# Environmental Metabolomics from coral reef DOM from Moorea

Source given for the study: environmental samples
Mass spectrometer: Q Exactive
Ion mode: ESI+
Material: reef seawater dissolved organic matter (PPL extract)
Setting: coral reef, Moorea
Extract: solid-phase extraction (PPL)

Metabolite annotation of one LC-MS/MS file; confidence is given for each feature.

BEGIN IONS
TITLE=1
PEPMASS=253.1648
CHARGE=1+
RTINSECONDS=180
87.0442 42 C4H7O2+
89.0599 999 C4H9O2+
103.0755 52 C5H11O2+
133.0860 309 C6H13O3+
151.0967 46 C6H15O4+
177.1126 83 C8H17O4+
193.0492 54
195.1231 81 C8H19O5+
235.0233 44
235.1131 53
235.1455 55
END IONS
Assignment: Likely formula C11H24O6 ([M+H]+, ion C11H25O6+).

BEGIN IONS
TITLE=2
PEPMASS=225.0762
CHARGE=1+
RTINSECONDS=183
100.1122 64
136.0520 52
137.0600 65 C8H9O2+
151.0755 220 C9H11O2+
164.0470 48
165.0549 105 C9H9O3+
179.0360 71
179.0704 999 C10H11O3+
181.0760 110
193.0493 48 C10H9O4+
225.0765 212 precursor
END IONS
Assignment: Likely formula C11H12O5 ([M+H]+, ion C11H13O5+).

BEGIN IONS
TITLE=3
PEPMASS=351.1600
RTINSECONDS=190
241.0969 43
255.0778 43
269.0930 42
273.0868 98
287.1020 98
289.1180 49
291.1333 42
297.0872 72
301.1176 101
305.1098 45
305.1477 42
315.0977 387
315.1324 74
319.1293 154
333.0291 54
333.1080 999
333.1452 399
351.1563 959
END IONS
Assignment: Unknown.

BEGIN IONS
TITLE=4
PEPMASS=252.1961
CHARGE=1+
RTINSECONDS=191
91.0542 8 C7H7+
98.0964 19 C6H12N+
105.0702 6 C8H9+
107.0854 8 C8H11+
119.0857 7 C9H11+
121.1010 6 C9H13+
136.0758 5 C8H10NO+
146.0966 22
149.1327 30 C11H17+
164.1065 8 C10H14NO+
175.1483 15 C13H19+
177.1276 6 C12H17O+
177.1634 7 C13H21+
190.0846 7
192.0637 5
192.1018 15
203.1432 7 C14H19O+
206.1177 44
206.1907 30 C14H24N+
220.0967 13
234.0764 23
234.1118 23
234.1509 6
234.1855 112 C15H24NO+
252.1959 999 precursor
END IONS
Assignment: Composition C15H26NO2+; not identified further.

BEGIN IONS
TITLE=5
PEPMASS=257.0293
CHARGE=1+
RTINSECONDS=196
75.0444 202
92.9972 87
99.0442 84
109.0284 28 C6H5O2+
120.9921 73
123.0078 83
139.0029 52
139.0391 55 C7H7O3+
141.0548 24 C7H9O3+
151.0028 33
153.0185 108 C7H5O4+
165.0549 28
167.0341 476 C8H7O4+
169.0134 73 C7H5O5+
169.0497 65 C8H9O4+
171.0292 25 C7H7O5+
181.0133 94 C8H5O5+
185.0445 50 C8H9O5+
196.1336 37
199.0239 437 C8H7O6+
211.0239 49 C9H7O6+
213.0397 189 C9H9O6+
227.0188 51 C9H7O7+
228.9991 31 C8H5O8+
229.0343 75 C9H9O7+
239.0189 213 C10H7O7+
243.0138 320 C9H7O8+
257.0294 999 precursor
END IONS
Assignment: Composition C10H9O8+; not identified further.

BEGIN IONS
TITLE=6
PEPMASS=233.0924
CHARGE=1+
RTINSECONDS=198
86.0965 38
146.1176 50
172.0761 26 C11H10NO+
173.1285 26
215.0820 607 C12H11N2O2+
233.0926 999 precursor
END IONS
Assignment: Likely formula C12H12N2O3 ([M+H]+, ion C12H13N2O3+).

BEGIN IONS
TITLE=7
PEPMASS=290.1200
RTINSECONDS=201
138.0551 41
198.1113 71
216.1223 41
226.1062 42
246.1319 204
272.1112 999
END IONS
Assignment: No annotation.

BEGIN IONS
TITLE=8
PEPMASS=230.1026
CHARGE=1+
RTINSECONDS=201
85.0286 150 C4H5O2+
86.0602 86 C4H8NO+
87.0443 47 C4H7O2+
110.0602 67 C6H8NO+
111.0441 43 C6H7O2+
113.0234 396 C5H5O3+
126.0551 44 C6H8NO2+
152.0706 46 C8H10NO2+
153.0548 42 C8H9O3+
156.0657 600 C7H10NO3+
170.0640 51
170.0814 248 C8H12NO3+
171.0477 96
184.0971 79 C9H14NO3+
198.0763 999 C9H12NO4+
212.0919 105 C10H14NO4+
230.1024 68 precursor
END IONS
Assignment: Likely formula C10H15NO5 ([M+H]+, ion C10H16NO5+).
Possible structures for C10H15NO5 [M+H]+ (probability): COC(=O)C=CC(=O)NC(C(=O)O)C(C)C 11%; none of these 89%
